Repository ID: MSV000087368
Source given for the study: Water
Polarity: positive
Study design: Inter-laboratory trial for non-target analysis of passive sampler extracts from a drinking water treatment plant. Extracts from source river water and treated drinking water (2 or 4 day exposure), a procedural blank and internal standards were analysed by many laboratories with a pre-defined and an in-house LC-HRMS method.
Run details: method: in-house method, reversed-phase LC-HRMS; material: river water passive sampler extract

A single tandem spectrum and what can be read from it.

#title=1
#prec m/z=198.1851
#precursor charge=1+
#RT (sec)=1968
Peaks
57.0706:0.01 (C4H9+ loss of C8H15NO)
69.0705:0.01 (C5H9+ loss of C7H15NO)
97.1013:0.01 (C7H13+ loss of C5H11NO)
158.1536:0.01 (C9H20NO+ loss of C3H4)
182.1343:0.01
198.1854:1.00 (C12H24NO+ precursor)
//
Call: C12H24NO+; most likely C12H23NO as [M+H]+. No structure assigned. (p = 0.90)
